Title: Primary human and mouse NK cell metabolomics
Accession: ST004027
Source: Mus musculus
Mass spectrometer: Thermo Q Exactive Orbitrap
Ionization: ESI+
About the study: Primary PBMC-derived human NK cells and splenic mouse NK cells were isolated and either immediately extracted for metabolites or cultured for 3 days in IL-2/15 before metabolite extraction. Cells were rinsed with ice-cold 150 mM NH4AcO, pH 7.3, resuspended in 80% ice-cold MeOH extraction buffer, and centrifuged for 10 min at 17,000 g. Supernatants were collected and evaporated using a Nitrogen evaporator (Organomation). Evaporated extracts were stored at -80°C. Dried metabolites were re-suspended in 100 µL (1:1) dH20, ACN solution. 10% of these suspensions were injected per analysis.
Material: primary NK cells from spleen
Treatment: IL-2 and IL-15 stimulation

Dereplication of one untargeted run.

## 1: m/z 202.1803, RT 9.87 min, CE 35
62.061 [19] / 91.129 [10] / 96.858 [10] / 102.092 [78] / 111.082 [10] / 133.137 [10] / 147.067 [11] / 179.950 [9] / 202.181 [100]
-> Ion formula C11H24NO2+; adduct and structure open.

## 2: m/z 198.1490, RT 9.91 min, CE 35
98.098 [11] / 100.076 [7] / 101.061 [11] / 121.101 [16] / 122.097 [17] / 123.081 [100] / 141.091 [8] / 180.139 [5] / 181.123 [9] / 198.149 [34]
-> Ion formula C11H20NO2+; adduct and structure open.

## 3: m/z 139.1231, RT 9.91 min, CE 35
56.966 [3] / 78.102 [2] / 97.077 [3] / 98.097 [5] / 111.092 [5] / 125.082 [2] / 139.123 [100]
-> Ion formula C8H15N2+; adduct and structure open.

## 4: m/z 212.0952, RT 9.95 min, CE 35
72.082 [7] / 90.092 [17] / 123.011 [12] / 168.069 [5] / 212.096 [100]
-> Ion formula C7H18NO4S+; adduct and structure open. Class: Organic sulfonic acids and derivatives.

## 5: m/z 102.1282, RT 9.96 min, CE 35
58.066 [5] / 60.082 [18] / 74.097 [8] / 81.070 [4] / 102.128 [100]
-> Assigned ions: 74.097 C4H12N+, 60.082 C3H10N+, 58.066 C3H8N+. Ion formula C6H16N+; adduct and structure open.

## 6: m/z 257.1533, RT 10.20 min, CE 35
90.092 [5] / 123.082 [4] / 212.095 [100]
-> No confident match or formula.

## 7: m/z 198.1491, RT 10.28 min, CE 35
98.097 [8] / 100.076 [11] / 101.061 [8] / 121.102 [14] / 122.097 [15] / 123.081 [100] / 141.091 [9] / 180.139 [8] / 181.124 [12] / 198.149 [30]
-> Ion formula C11H20NO2+; adduct and structure open.

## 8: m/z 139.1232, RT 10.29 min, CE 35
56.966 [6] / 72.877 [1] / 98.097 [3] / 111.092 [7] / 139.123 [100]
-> Ion formula C8H15N2+; adduct and structure open.

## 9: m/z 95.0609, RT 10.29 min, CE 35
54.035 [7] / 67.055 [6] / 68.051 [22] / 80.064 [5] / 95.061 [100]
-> Ion formula C5H7N2+; adduct and structure open.

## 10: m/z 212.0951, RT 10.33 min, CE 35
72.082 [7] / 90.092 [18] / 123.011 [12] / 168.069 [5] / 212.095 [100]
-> Assigned ions: 168.069 C5H14NO3S+, 123.011 C3H7O3S+, 90.092 C4H12NO+, 72.082 C4H10N+. Ion formula C7H18NO4S+; adduct and structure open. Class: Organic sulfonic acids and derivatives.
Ranked candidates for C7H17NO4S [M+H]+: C[N+](C)(CCO)CCCS(=O)(=O)[O-] 0.30; other 0.70

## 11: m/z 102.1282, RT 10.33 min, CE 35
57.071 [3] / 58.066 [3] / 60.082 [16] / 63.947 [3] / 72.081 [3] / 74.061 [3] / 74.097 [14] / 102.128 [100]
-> Ion formula C6H16N+; adduct and structure open.

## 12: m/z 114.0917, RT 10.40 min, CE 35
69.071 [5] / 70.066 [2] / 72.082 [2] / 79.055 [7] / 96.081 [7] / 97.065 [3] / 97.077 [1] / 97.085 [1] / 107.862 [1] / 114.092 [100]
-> Fragment formulas: 97.065 C6H9O+, 96.081 C6H10N+, 79.055 C6H7+, 72.082 C4H10N+, 70.066 C4H8N+, 69.071 C5H9+. Ion formula C6H12NO+; adduct and structure open.

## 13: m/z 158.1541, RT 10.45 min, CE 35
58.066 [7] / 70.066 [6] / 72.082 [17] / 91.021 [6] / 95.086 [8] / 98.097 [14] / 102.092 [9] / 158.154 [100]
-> Ion formula C9H20NO+; adduct and structure open.

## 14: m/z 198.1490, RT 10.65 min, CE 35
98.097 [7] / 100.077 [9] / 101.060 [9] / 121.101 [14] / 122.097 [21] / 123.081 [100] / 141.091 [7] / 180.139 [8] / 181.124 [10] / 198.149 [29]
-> Ion formula C11H20NO2+; adduct and structure open.

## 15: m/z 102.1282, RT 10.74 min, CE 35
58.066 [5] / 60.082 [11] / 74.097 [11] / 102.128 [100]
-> Ion formula C6H16N+; adduct and structure open. Class: Organonitrogen compounds.

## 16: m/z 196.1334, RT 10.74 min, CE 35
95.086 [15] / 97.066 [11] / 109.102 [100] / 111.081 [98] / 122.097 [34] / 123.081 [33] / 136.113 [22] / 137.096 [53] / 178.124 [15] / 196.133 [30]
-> Ion formula C11H18NO2+; adduct and structure open.

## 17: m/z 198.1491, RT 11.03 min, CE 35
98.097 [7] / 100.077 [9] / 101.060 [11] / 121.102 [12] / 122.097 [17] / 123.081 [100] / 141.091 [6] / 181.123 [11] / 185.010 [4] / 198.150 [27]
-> Ion formula C11H20NO2+; adduct and structure open.

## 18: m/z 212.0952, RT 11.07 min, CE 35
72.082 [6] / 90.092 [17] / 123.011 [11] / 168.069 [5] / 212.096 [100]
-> Peaks explained: 168.069 C5H14NO3S+, 123.011 C3H7O3S+, 90.092 C4H12NO+, 72.082 C4H10N+. Ion formula C7H18NO4S+; adduct and structure open. Class: Organic sulfonic acids and derivatives.

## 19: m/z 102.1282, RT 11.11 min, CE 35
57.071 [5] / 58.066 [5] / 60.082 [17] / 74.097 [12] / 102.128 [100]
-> Ion formula C6H16N+; adduct and structure open. Class: Organonitrogen compounds.

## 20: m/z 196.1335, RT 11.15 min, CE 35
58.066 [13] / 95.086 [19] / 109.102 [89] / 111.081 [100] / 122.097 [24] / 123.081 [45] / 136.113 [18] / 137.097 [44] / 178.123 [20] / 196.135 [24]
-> Ion formula C11H18NO2+; adduct and structure open.

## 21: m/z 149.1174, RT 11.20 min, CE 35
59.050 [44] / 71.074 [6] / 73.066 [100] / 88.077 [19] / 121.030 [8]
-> Likely formula C7H16O3 ([M+H]+, ion C7H17O3+). Class: Organooxygen compounds.
Ranked candidates for C7H16O3 [M+H]+: 1-(1-methoxypropan-2-yloxy)propan-2-ol, COCC(C)OCC(C)O 0.10; 2-(2-methoxypropoxy)propan-1-ol, COC(C)COC(C)CO 0.03; other 0.87

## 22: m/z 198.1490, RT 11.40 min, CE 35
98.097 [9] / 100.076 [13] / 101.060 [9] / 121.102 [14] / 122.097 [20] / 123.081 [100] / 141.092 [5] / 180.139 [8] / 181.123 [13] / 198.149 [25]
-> Ion formula C11H20NO2+; adduct and structure open.

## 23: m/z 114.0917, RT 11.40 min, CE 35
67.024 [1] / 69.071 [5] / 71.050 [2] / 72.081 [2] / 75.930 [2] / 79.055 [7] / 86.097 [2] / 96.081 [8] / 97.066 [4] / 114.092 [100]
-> Fragments: 97.066 C6H9O+, 96.081 C6H10N+, 86.097 C5H12N+, 79.055 C6H7+, 72.081 C4H10N+, 69.071 C5H9+. Ion formula C6H12NO+; adduct and structure open.

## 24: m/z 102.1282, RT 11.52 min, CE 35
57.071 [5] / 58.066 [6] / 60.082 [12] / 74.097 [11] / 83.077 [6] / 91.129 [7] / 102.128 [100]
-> Ion formula C6H16N+; adduct and structure open. Class: Organonitrogen compounds.

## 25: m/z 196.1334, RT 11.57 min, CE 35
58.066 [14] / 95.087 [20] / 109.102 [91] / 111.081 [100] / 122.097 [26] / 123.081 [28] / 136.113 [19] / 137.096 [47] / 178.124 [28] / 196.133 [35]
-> Peaks explained: 111.081 C7H11O+, 109.102 C8H13+. Ion formula C11H18NO2+; adduct and structure open.

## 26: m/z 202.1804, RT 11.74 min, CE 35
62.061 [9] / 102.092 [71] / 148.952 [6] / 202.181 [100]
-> Ion formula C11H24NO2+; adduct and structure open.
Ranked candidates for C11H23NO2 [M+H]+: 4-Hydroxy-1-(2-hydroxyethyl)-2,2,6,6-tetramethylpiperidine, CC1(C)CC(O)CC(C)(C)N1CCO 0.40; other 0.60

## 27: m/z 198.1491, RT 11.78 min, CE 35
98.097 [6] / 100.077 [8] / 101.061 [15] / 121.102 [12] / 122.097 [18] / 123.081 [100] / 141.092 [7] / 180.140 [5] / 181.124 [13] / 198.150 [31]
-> Ion formula C11H20NO2+; adduct and structure open.

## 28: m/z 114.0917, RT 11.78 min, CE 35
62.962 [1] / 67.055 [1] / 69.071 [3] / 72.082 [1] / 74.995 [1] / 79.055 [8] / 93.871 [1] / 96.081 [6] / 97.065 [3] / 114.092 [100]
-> Ion formula C6H12NO+; adduct and structure open.

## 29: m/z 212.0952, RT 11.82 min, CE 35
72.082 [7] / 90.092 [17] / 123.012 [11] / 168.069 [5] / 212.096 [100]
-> Ion formula C7H18NO4S+; adduct and structure open. Class: Organic sulfonic acids and derivatives.
Ranked candidates for C7H17NO4S [M+H]+: C[N+](C)(CCO)CCCS(=O)(=O)[O-] 0.30; other 0.70

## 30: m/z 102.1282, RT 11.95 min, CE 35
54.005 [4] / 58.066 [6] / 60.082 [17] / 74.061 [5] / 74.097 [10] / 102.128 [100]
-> Ion formula C6H16N+; adduct and structure open. Class: Organonitrogen compounds.

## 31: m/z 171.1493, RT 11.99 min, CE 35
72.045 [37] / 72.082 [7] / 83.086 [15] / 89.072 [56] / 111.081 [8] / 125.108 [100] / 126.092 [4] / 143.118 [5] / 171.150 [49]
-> Likely formula C9H18N2O ([M+H]+, ion C9H19N2O+).

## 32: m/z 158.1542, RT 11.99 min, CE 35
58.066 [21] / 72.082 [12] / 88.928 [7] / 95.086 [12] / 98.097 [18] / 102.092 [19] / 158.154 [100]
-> Fragment formulas: 102.092 C5H12NO+, 98.097 C6H12N+, 95.086 C7H11+, 72.082 C4H10N+, 58.066 C3H8N+. Ion formula C9H20NO+; adduct and structure open.

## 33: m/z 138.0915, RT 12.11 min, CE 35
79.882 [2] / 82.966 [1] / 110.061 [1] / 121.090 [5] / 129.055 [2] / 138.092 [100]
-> Ion formula C8H12NO+; adduct and structure open.
Ranked candidates: 3-ethyl-1-hydroxy-5-methylpyridin-1-ium, CCc1cc(C)c[n+](O)c1 as [M]+ 0.14; 1-hydroxy-2-prop-2-enyl-4H-pyridine, C=CCC1=CCC=CN1O as [M+H]+ 0.04; o-phenetidine, CCOc1ccccc1N as [M+H]+ 0.04; p-phenetidine, CCOc1ccc(N)cc1 as [M+H]+ 0.04; other 0.74

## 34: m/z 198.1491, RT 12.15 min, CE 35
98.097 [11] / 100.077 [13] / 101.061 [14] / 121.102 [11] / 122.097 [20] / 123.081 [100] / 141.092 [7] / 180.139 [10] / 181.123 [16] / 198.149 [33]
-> Main product ions: 123.081 C8H11O+, 122.097 C8H12N+. Ion formula C11H20NO2+; adduct and structure open.

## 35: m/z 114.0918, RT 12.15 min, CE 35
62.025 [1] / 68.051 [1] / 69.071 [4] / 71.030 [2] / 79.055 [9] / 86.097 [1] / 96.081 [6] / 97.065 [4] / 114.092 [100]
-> Fragments: 96.081 C6H10N+, 79.055 C6H7+. Ion formula C6H12NO+; adduct and structure open.

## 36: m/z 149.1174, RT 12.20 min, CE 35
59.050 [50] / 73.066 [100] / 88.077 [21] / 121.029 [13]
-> Likely formula C7H16O3 ([M+H]+, ion C7H17O3+). Class: Organooxygen compounds.
Ranked candidates for C7H16O3 [M+H]+: 1-(1-methoxypropan-2-yloxy)propan-2-ol, COCC(C)OCC(C)O 0.10; 2-(2-methoxypropoxy)propan-1-ol, COC(C)COC(C)CO 0.03; other 0.87

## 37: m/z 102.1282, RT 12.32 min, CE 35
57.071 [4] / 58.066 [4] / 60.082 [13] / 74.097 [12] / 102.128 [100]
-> Ion formula C6H16N+; adduct and structure open. Class: Organonitrogen compounds.

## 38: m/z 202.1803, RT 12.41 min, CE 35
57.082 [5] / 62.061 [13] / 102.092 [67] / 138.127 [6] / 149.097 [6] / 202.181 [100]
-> Ion formula C11H24NO2+; adduct and structure open.
Ranked candidates for C11H23NO2 [M+H]+: 4-Hydroxy-1-(2-hydroxyethyl)-2,2,6,6-tetramethylpiperidine, CC1(C)CC(O)CC(C)(C)N1CCO 0.18; other 0.82
